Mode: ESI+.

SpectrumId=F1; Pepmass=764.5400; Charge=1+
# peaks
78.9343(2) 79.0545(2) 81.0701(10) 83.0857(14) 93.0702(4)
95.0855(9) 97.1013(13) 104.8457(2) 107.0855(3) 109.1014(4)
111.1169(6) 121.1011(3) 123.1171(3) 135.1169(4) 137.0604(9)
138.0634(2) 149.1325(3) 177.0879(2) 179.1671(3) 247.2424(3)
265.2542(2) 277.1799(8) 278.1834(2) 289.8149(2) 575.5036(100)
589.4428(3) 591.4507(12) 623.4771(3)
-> C40H79NO10P+; most likely C40H75O10P as [M+NH4]+. No structure assigned. Class: Glycerophospholipids. tR 316 s.
Peak formulas, by exact mass: 81.0701 C6H9+; 83.0857 C6H11+; 95.0855 C7H11+; 97.1013 C7H13+; 109.1014 C8H13+; 111.1169 C8H15+; 137.0604 C8H9O2+; 277.1799 C17H25O3+; 575.5036 C37H67O4+

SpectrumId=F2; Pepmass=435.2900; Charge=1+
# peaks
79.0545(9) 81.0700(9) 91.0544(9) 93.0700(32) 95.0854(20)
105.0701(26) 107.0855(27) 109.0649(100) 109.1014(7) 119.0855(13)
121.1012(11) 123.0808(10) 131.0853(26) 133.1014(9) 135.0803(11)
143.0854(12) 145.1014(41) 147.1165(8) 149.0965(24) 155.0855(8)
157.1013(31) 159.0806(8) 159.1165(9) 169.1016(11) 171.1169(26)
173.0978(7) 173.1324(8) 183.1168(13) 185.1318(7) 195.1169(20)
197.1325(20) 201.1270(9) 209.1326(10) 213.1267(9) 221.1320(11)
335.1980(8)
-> Composition C29H39O3+; not identified further. tR 299 s.
Peak formulas, by exact mass: 79.0545 C6H7+; 81.0700 C6H9+; 91.0544 C7H7+; 93.0700 C7H9+; 95.0854 C7H11+; 105.0701 C8H9+; 107.0855 C8H11+; 109.0649 C7H9O+; 109.1014 C8H13+; 119.0855 C9H11+; 121.1012 C9H13+; 123.0808 C8H11O+; 131.0853 C10H11+; 133.1014 C10H13+; 135.0803 C9H11O+; 143.0854 C11H11+; 145.1014 C11H13+; 147.1165 C11H15+; 149.0965 C10H13O+; 155.0855 C12H11+; 157.1013 C12H13+; 159.0806 C11H11O+; 159.1165 C12H15+; 169.1016 C13H13+; 171.1169 C13H15+; 173.1324 C13H17+; 183.1168 C14H15+; 185.1318 C14H17+; 195.1169 C15H15+; 197.1325 C15H17+; 201.1270 C14H17O+; 209.1326 C16H17+; 213.1267 C15H17O+; 221.1320 C17H17+

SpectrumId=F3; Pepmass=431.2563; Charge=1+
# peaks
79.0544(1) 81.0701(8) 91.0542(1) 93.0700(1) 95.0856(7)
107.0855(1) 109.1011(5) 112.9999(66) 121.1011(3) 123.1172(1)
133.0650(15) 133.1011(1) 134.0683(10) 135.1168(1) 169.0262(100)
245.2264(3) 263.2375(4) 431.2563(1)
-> Composition C22H40O6P+; not identified further. Another ion of the same compound would help confirm this. tR 310 s.
Peak formulas, by exact mass: 81.0701 C6H9+; 95.0856 C7H11+; 109.1011 C8H13+; 112.9999 CH6O4P+; 133.0650 C9H9O+; 169.0262 C4H10O5P+; 431.2563 precursor

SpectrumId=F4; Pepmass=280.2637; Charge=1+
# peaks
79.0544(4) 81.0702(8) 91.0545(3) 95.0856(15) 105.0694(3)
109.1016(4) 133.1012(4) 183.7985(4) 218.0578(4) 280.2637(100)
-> Composition C18H34NO+; not identified further. tR 296 s.
Peak formulas, by exact mass: 79.0544 C6H7+; 81.0702 C6H9+; 91.0545 C7H7+; 95.0856 C7H11+; 105.0694 C8H9+; 109.1016 C8H13+; 133.1012 C10H13+; 280.2637 precursor

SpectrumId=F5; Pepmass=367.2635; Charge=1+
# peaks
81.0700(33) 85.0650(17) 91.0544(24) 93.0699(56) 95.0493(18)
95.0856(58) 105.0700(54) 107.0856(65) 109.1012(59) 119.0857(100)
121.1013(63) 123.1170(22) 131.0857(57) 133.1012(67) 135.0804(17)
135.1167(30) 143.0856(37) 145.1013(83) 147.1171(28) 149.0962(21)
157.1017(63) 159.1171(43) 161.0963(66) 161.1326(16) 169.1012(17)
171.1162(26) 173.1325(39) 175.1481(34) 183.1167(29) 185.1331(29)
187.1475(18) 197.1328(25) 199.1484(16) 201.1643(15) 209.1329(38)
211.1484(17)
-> Composition C25H35O2+; not identified further. Class: Prenol lipids. tR 327 s.
Peak formulas, by exact mass: 81.0700 C6H9+; 85.0650 C5H9O+; 91.0544 C7H7+; 93.0699 C7H9+; 95.0493 C6H7O+; 95.0856 C7H11+; 105.0700 C8H9+; 107.0856 C8H11+; 109.1012 C8H13+; 119.0857 C9H11+; 121.1013 C9H13+; 123.1170 C9H15+; 131.0857 C10H11+; 133.1012 C10H13+; 135.0804 C9H11O+; 135.1167 C10H15+; 143.0856 C11H11+; 145.1013 C11H13+; 147.1171 C11H15+; 149.0962 C10H13O+; 157.1017 C12H13+; 159.1171 C12H15+; 161.0963 C11H13O+; 161.1326 C12H17+; 169.1012 C13H13+; 171.1162 C13H15+; 173.1325 C13H17+; 175.1481 C13H19+; 183.1167 C14H15+; 185.1331 C14H17+; 187.1475 C14H19+; 197.1328 C15H17+; 199.1484 C15H19+; 201.1643 C15H21+; 209.1329 C16H17+; 211.1484 C16H19+
Ranked candidates: 19% CC(C=O)=CC=CC=C(C)C=CC=C(C)C=CC1C(C)=CC(O)CC1(C)C as [M+H]+; 8% CC(C=O)=CC=CC=C(C)C=CC=C(C)C=CC1(O)C(C)(C)CCCC1(C)O as [M+H-H2O]+; 73% none of these

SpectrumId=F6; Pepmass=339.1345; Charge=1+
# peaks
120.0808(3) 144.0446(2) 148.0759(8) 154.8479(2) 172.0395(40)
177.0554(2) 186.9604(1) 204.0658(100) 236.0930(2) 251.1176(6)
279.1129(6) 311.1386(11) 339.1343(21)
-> Composition C19H19N2O4+; not identified further. tR 250 s.
Peak formulas, by exact mass: 148.0759 C9H10NO+; 172.0395 C10H6NO2+; 204.0658 C11H10NO3+; 251.1176 C16H15N2O+ (loss of C3H4O3); 279.1129 C17H15N2O2+ (loss of C2H4O2); 311.1386 C18H19N2O3+ (loss of CO); 339.1343 precursor

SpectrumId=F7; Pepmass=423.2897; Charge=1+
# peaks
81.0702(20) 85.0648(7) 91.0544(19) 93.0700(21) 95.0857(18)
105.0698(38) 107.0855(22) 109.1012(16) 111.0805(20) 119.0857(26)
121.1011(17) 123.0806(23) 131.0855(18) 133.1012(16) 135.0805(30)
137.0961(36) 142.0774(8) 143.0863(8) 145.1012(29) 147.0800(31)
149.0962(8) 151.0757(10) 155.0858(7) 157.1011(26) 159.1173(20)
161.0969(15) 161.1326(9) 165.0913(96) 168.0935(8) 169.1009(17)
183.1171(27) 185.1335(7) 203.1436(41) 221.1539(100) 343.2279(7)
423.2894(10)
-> Composition C28H39O3+; not identified further. tR 326 s.
Peak formulas, by exact mass: 81.0702 C6H9+; 85.0648 C5H9O+; 91.0544 C7H7+; 93.0700 C7H9+; 95.0857 C7H11+; 105.0698 C8H9+; 107.0855 C8H11+; 109.1012 C8H13+; 111.0805 C7H11O+; 119.0857 C9H11+; 121.1011 C9H13+; 123.0806 C8H11O+; 131.0855 C10H11+; 133.1012 C10H13+; 135.0805 C9H11O+; 137.0961 C9H13O+; 143.0863 C11H11+; 145.1012 C11H13+; 147.0800 C10H11O+; 149.0962 C10H13O+; 151.0757 C9H11O2+; 155.0858 C12H11+; 157.1011 C12H13+; 159.1173 C12H15+; 161.0969 C11H13O+; 161.1326 C12H17+; 165.0913 C10H13O2+; 169.1009 C13H13+; 183.1171 C14H15+; 185.1335 C14H17+; 203.1436 C14H19O+; 221.1539 C14H21O2+; 343.2279 C22H31O3+ (loss of C6H8); 423.2894 precursor

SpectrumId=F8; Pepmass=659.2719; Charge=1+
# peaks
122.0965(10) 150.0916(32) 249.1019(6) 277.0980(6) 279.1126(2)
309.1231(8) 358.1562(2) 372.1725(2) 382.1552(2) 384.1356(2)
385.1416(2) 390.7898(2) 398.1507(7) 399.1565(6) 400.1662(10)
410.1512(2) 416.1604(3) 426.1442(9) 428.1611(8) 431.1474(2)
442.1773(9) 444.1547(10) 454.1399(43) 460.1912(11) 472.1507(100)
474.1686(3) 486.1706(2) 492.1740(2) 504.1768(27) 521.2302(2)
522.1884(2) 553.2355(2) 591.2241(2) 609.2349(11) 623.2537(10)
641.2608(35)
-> C35H39N4O9+; most likely C35H38N4O9 as [M+H]+. No structure assigned. Class: Tetrapyrroles and derivatives. tR 250 s.
Peak formulas, by exact mass: 122.0965 C8H12N+; 150.0916 C9H12NO+; 249.1019 C16H13N2O+; 277.0980 C17H13N2O2+; 309.1231 C18H17N2O3+; 398.1507 C24H20N3O3+; 399.1565 C21H23N2O6+; 400.1662 C24H22N3O3+; 426.1442 C25H20N3O4+; 428.1611 C25H22N3O4+; 442.1773 C26H24N3O4+; 444.1547 C25H22N3O5+; 454.1399 C26H20N3O5+; 460.1912 C31H26NO3+; 472.1507 C26H22N3O6+; 504.1768 C27H26N3O7+; 609.2349 C34H33N4O7+ (loss of CH6O2); 641.2608 C35H37N4O8+ (loss of H2O)

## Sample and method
Organism: Cucumis melo
Mass spectrometer: Q Exactive
This injection: treatment: Pseudomonas 3610; material: leaf 6
Title: bacterized plants
